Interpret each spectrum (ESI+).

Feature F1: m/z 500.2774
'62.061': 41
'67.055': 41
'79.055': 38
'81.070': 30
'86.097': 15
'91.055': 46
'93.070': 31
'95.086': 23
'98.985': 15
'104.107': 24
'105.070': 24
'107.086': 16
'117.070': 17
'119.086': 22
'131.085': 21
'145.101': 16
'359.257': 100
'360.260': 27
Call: Assigned ions: 359.257 C23H35O3+, 91.055 C7H7+. Composition C25H43NO7P+; not identified further. Likely class: Glycerophospholipids. Estimated probability 1.00. Retention time: 170 s.

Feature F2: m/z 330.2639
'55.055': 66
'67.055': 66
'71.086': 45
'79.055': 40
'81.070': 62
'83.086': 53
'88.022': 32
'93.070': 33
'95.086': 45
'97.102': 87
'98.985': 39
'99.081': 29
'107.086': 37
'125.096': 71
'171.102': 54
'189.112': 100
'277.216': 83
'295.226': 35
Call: Fragment formulas: 277.216 C18H29O2+, 189.112 C9H17O4+, 97.102 C7H13+. Composition C18H36NO4+; not identified further. Estimated probability 1.00. Retention time: 168 s.

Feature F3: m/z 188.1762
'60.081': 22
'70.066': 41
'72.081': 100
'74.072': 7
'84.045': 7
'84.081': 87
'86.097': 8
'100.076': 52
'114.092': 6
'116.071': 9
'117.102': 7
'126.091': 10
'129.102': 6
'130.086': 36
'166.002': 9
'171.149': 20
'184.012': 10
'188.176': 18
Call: C9H22N3O+; most likely C9H21N3O as [M+H]+. No structure assigned. Estimated probability 0.92. Retention time: 18 s.
Possible structures for C9H21N3O [M+H]+ (probability): N1-Acetylspermidine, CC(=O)NCCCNCCCCN (18%); something else (82%)

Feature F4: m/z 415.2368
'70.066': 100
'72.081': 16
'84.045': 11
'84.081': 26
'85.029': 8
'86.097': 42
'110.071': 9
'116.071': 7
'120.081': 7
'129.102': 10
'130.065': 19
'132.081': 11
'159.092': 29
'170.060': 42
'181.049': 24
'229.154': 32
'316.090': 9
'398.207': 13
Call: Peaks explained: 229.154 C11H21N2O3+, 170.060 C11H8NO+, 159.092 C10H11N2+, 86.097 C5H12N+, 84.081 C5H10N+, 70.066 C4H8N+. C22H31N4O4+; most likely C22H30N4O4 as [M+H]+. No structure assigned. Estimated probability 0.96. Retention time: 145 s.
Possible structures for C22H30N4O4 [M+H]+ (probability): CCC(C)C(NC(=O)C1CCCN1C(=O)C(N)Cc1c[nH]c2ccccc12)C(=O)O (49%); CC(C)CC(NC(=O)C1CCCN1C(=O)C(N)Cc1c[nH]c2ccccc12)C(=O)O (5%); something else (46%)

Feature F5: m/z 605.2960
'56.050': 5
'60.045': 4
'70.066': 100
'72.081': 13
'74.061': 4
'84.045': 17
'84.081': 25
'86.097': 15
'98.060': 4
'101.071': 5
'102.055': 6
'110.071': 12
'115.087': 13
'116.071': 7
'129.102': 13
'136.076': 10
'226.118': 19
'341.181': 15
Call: Main product ions: 226.118 C10H16N3O3+, 115.087 C5H11N2O+, 86.097 C5H12N+, 84.081 C5H10N+, 84.045 C4H6NO+, 70.066 C4H8N+. C28H41N6O9+; most likely C28H40N6O9 as [M+H]+. No structure assigned. Likely class: Polypeptides. Estimated probability 0.95. Retention time: 129 s.
Possible structures for C28H40N6O9 [M+H]+ (probability): CC(O)C(N)C(=O)NC(Cc1ccc(O)cc1)C(=O)N1CCCC1C(=O)NC(CCC(N)=O)C(=O)N1CCCC1C(=O)O (in silico) (8%); CC(O)C(NC(=O)C(N)Cc1ccc(O)cc1)C(=O)N1CCCC1C(=O)NC(CCC(N)=O)C(=O)N1CCCC1C(=O)O (in silico) (4%); something else (88%)

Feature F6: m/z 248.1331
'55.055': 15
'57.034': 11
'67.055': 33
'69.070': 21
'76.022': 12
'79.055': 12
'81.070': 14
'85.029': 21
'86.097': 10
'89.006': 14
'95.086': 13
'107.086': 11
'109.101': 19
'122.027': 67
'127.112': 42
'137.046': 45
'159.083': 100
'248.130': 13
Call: Main product ions: 159.083 C8H15OS+, 127.112 C8H15O+, 122.027 C3H8NO2S+, 67.055 C5H7+. C11H22NO3S+; most likely C11H21NO3S as [M+H]+. No structure assigned. Likely class: Carboxylic acids and derivatives. Estimated probability 0.94. Retention time: 144 s.
Possible structures for C11H21NO3S [M+H]+ (probability): CCCCCC(=O)CCSCC(N)C(=O)O (in silico) (16%); something else (84%)

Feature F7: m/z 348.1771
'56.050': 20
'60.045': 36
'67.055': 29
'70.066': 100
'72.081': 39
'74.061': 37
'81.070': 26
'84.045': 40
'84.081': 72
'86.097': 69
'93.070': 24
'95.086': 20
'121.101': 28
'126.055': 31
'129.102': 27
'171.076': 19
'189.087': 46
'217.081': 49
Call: C14H26N3O7+; most likely C14H25N3O7 as [M+H]+. No structure assigned. Estimated probability 0.87. Retention time: 92 s.
Possible structures for C14H25N3O7 [M+H]+ (probability): Thr-Asp-Leu, CC(C)CC(NC(=O)C(CC(=O)O)NC(=O)C(N)C(C)O)C(=O)O (8%); Thr-Asp-Ile, CCC(C)C(NC(=O)C(CC(=O)O)NC(=O)C(N)C(C)O)C(=O)O (5%); Ser-Glu-Leu, CC(C)CC(NC(=O)C(CCC(=O)O)NC(=O)C(N)CO)C(=O)O (5%); something else (82%)

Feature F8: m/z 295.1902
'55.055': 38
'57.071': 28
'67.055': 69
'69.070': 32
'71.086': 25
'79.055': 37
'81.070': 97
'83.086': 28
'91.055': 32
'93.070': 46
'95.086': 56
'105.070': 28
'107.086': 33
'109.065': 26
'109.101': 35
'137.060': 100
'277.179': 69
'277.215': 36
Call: Assigned ions: 137.060 C8H9O2+, 81.070 C6H9+, 67.055 C5H7+. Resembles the [M+H-H2O]+ spectrum of FA 18:3;O2 (m/z 293.2111); the precursor differs by +O -CH2. That gives C17H27O4+. The link is tentative. Retention time: 165 s.

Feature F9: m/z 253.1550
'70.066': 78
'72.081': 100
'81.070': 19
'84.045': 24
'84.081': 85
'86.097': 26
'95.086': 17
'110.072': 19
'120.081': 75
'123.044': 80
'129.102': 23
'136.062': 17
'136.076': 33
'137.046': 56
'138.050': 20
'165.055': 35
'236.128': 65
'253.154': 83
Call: Main product ions: 236.128 C13H18NO3+, 123.044 C7H7O2+, 120.081 C8H10N+, 84.081 C5H10N+, 72.081 C4H10N+, 70.066 C4H8N+. Tentative composition C13H21N2O3+. Estimated probability 0.86. Retention time: 37 s.
Possible structures for C13H20N2O3 [M+H]+ (probability): NCCCCNC(Cc1ccc(O)cc1)C(=O)O (48%); N-(4-aminobutyl)-3-(3,4-dihydroxyphenyl)propanimidic acid, NCCCCNC(=O)CCc1ccc(O)c(O)c1 (6%); NCCCCNC(=O)C(O)Cc1ccc(O)cc1 (in silico) (5%); something else (41%)

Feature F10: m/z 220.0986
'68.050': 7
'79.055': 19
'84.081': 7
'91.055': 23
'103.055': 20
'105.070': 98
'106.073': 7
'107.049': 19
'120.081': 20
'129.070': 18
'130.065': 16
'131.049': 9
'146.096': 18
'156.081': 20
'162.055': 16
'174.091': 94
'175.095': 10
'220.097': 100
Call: Main product ions: 174.091 C11H12NO+, 105.070 C8H9+, 103.055 C8H7+, 91.055 C7H7+. Composition C12H14NO3+; not identified further. Likely class: Carboxylic acids and derivatives. Estimated probability 0.99. Retention time: 142 s.

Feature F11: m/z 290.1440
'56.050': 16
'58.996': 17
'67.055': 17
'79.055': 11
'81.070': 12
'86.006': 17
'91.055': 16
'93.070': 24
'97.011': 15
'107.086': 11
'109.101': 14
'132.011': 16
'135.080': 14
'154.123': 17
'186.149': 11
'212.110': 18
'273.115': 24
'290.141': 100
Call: Main product ions: 273.115 C13H21O4S+, 212.110 C11H18NOS+, 93.070 C7H9+. C13H24NO4S+; most likely C13H23NO4S as [M+H]+. No structure assigned. Likely class: Carboxylic acids and derivatives. Estimated probability 0.99. Retention time: 145 s.
Possible structures for C13H23NO4S [M+H]+ (probability): COC(=O)CCCCCCCC1NC(C(=O)O)CS1 (in silico) (19%); something else (81%)

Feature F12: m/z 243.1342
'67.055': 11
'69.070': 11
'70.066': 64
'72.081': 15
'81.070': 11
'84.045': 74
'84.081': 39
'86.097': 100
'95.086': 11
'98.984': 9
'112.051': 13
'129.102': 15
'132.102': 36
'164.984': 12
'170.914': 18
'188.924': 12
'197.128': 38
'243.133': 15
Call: Fragments: 86.097 C5H12N+, 84.045 C4H6NO+, 70.066 C4H8N+. C11H19N2O4+; most likely C11H18N2O4 as [M+H]+. No structure assigned. Estimated probability 0.82. Retention time: 61 s.
Possible structures for C11H18N2O4 [M+H]+ (probability): PyroglutamylIsoleucine, CCC(C)C(NC(=O)C1CCC(=O)N1)C(=O)O (5%); Pyroglutamylleucine, CC(C)CC(NC(=O)C1CCC(=O)N1)C(=O)O (5%); CC(C)CC1NC(=O)C(CCC(=O)O)NC1=O (3%); something else (87%)

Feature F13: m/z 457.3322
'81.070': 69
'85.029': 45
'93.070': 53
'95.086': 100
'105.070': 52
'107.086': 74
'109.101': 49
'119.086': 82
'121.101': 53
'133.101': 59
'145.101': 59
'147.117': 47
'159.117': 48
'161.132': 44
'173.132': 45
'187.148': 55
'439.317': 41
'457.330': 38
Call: Peaks explained: 145.101 C11H13+, 133.101 C10H13+, 119.086 C9H11+, 107.086 C8H11+, 95.086 C7H11+, 81.070 C6H9+. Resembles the [M+H-H2O]+ spectrum of Asiatic Acid (CC1CCC2(C(=O)O)CCC3(C)C(=CCC4C5(C)CC(O)C(O)C(C)(CO)C5CCC43C)C2C1C, m/z 471.3469); the precursor differs by -CH2. That gives C29H45O4+. Treat the relationship as a lead only. Retention time: 162 s.

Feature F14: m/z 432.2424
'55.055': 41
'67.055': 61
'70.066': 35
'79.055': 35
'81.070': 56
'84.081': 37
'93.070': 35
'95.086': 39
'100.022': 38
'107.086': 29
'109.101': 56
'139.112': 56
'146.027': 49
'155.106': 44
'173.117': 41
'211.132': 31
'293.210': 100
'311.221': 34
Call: Assigned ions: 293.210 C18H29O3+, 139.112 C9H15O+, 67.055 C5H7+. Best formula C21H37NO6S as [M+H]+; not identified further. Retention time: 155 s.

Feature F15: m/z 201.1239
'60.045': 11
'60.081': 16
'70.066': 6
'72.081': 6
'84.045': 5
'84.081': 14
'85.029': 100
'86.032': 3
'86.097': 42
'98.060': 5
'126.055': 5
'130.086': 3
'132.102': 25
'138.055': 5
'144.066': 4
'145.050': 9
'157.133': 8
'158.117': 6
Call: Fragment formulas: 132.102 C6H14NO2+, 86.097 C5H12N+, 85.029 C4H5O2+, 84.081 C5H10N+, 60.081 C3H10N+, 60.045 C2H6NO+. Composition C9H17N2O3+; not identified further. Possibly formed in the source. Estimated probability 0.96. Retention time: 37 s.

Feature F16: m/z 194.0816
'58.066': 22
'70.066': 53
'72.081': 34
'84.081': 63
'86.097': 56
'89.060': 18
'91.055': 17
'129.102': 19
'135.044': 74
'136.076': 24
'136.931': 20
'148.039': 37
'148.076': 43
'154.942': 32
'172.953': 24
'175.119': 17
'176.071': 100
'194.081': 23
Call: Fragments: 176.071 C10H10NO2+, 148.076 C9H10NO+, 148.039 C8H6NO2+, 136.076 C8H10NO+, 135.044 C8H7O2+, 70.066 C4H8N+. Composition C10H12NO3+; not identified further. Estimated probability 0.98. Retention time: 31 s.

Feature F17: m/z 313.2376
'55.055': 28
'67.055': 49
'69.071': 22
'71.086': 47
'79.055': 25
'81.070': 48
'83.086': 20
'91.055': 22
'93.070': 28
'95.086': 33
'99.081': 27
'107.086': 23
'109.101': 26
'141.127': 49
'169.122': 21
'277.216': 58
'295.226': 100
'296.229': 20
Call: Peaks explained: 295.226 C18H31O3+, 277.216 C18H29O2+. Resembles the [M+H]+ spectrum of FA 18:3;O (m/z 295.2268); the precursor differs by +H2O. That gives C18H33O4+. Likely change: water added: a hydrated form, or a less dehydrated ion of the same compound. The formula is firmer than the structure. Retention time: 162 s.

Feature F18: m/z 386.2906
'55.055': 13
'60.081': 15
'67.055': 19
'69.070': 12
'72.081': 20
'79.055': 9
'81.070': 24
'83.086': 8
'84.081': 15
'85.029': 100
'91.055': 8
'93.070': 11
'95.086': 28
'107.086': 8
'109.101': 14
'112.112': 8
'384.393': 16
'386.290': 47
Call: Assigned ions: 95.086 C7H11+, 85.029 C4H5O2+, 81.070 C6H9+. Fragments are those of a acylcarnitine. Mass fits CAR 14:1;O, C21H39NO5, as [M+H]+. Retention time: 163 s.

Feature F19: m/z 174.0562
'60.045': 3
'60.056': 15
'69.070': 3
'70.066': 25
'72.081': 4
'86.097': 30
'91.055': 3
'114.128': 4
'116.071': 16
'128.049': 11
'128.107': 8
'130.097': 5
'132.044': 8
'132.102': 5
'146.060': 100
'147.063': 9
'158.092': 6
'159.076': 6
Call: Fragments: 146.060 C9H8NO+, 132.044 C8H6NO+, 128.049 C9H6N+. Composition C10H8NO2+; not identified further. Estimated probability 0.99. Retention time: 137 s.
Possible structures (probability): N-Phenylmaleimide, O=C1C=CC(=O)N1c1ccccc1 as [M+H]+ (9%); (2-oxo-2,3-dihydro-1H-indol-3-yl)acetic acid, O=C(O)CC1C(O)=Nc2ccccc21 as [M+H-H2O]+ (6%); something else (85%)

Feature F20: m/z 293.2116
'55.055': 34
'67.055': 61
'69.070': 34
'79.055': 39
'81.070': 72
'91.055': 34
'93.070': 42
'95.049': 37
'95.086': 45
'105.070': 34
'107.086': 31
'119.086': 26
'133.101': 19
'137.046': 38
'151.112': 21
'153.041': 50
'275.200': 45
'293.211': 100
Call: Peaks explained: 95.086 C7H11+, 81.070 C6H9+, 67.055 C5H7+. Composition C18H29O3+; not identified further. Likely class: Fatty Acyls. Estimated probability 1.00. Retention time: 155 s.

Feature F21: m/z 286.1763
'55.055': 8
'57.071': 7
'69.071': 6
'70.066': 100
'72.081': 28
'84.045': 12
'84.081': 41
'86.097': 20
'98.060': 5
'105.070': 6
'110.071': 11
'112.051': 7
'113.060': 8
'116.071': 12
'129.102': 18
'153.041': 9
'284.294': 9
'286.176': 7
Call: Fragments: 84.081 C5H10N+, 70.066 C4H8N+. C13H24N3O4+; most likely C13H23N3O4 as [M+H]+. No structure assigned. Likely class: Carboxylic acids and derivatives. Estimated probability 0.98. Retention time: 41 s.

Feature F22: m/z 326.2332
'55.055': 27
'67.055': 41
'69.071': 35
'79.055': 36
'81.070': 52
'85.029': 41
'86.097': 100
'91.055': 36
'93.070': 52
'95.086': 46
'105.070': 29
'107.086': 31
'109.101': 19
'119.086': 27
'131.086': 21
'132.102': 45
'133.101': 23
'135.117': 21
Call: Peaks explained: 132.102 C6H14NO2+, 95.086 C7H11+, 93.070 C7H9+, 86.097 C5H12N+, 85.029 C4H5O2+, 81.070 C6H9+. Composition C18H32NO4+; not identified further. Estimated probability 0.97. Retention time: 160 s.

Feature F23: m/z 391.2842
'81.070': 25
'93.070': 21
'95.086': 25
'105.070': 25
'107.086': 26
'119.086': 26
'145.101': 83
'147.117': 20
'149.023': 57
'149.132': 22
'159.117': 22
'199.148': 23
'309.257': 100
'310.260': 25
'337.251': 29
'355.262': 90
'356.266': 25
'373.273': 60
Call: Fragment formulas: 355.262 C24H35O2+, 309.257 C23H33+. C24H38O4, seen as [M+H]+. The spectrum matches 12-Ketolithocholic acid, CC(CCC(=O)O)C1CCC2C3CCC4CC(O)CCC4(C)C3CC(=O)C12C (MSI level 2). (Steroids and steroid derivatives). Retention time: 168 s.

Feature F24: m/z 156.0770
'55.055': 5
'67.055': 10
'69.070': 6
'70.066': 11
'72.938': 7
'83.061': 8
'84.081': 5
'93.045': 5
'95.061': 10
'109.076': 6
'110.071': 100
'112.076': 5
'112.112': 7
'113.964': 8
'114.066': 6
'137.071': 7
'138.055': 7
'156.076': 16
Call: Main product ions: 110.071 C5H8N3+, 95.061 C5H7N2+, 70.066 C4H8N+, 67.055 C5H7+. C6H10N3O2+; most likely C6H9N3O2 as [M+H]+. No structure assigned. Estimated probability 0.90. Retention time: 28 s.
Possible structures for C6H9N3O2 [M+H]+ (probability): histidine, NC(Cc1c[nH]cn1)C(=O)O (38%); Cc1ncc(N)n1CC(=O)O (in silico) (6%); 3-Imidazolyl-alanine, NC(Cc1ncc[nH]1)C(=O)O (3%); something else (53%)

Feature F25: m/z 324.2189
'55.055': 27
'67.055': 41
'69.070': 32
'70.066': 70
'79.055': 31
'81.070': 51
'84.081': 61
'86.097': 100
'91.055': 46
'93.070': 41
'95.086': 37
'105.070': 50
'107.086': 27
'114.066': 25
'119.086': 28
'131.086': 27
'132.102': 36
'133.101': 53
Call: Characteristic ions: 86.097 leucine/isoleucine immonium. C18H29NO4, [M+H]+: JA-L-Ile or an isomer (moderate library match). C(=CCC1C(=O)CCC1CC(=O)NC(C(=O)O)C(C)CC)CC. (Carboxylic acids and derivatives). Retention time: 146 s.

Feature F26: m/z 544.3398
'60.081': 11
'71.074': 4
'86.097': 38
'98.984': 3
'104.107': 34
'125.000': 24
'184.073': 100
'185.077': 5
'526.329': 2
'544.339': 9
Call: Composition C26H52NNaO7P+; not identified further. Likely class: Glycerophospholipids. Another ion of the same compound would help confirm this. Estimated probability 0.92. Retention time: 173 s.

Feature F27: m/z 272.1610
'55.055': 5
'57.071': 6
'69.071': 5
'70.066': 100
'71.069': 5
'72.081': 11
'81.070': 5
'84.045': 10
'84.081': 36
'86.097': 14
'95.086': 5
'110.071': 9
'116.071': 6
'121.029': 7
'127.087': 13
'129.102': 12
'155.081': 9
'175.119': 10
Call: Assigned ions: 86.097 C5H12N+, 84.081 C5H10N+, 70.066 C4H8N+. C12H22N3O4+; most likely C12H21N3O4 as [M+H]+. No structure assigned. Likely class: Polypeptides. Estimated probability 0.95. Retention time: 41 s.

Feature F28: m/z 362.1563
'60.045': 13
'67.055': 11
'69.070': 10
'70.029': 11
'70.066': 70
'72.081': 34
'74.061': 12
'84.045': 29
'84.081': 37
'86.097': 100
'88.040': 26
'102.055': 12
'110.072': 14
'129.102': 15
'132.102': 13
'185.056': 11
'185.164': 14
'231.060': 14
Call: Main product ions: 86.097 C5H12N+, 70.066 C4H8N+. C14H24N3O8+; most likely C14H23N3O8 as [M+H]+. No structure assigned. Estimated probability 0.92. Retention time: 67 s.
Possible structures for C14H23N3O8 [M+H]+ (probability): Asp-Asp-Ile, CCC(C)C(NC(=O)C(CC(=O)O)NC(=O)C(N)CC(=O)O)C(=O)O (8%); Asp-Asp-Leu, CC(C)CC(NC(=O)C(CC(=O)O)NC(=O)C(N)CC(=O)O)C(=O)O (6%); something else (86%)

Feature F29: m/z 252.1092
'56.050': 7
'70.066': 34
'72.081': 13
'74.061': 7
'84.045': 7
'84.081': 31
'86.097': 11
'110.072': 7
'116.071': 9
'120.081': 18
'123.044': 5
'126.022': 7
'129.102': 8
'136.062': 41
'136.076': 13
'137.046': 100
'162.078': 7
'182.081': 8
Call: Fragment formulas: 137.046 C5H5N4O+, 136.062 C5H6N5+, 84.081 C5H10N+, 70.066 C4H8N+. Tentative composition C10H14N5O3+. Estimated probability 0.66. Retention time: 28 s.
Possible structures for C10H13N5O3 [M+H]+ (probability): cordycepin, Nc1ncnc2c1ncn2C1OC(CO)CC1O (11%); Nc1ncnc2c1ncn2C1OCC(CO)C1O (4%); something else (85%)

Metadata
Species: Mus musculus
MS platform: Q Exactive Plus
Material: large intestine tissue
Intestine segment position: C
Treatment: none (uninfected)
Health: uninfected
Time: 10 days of treatment
Title: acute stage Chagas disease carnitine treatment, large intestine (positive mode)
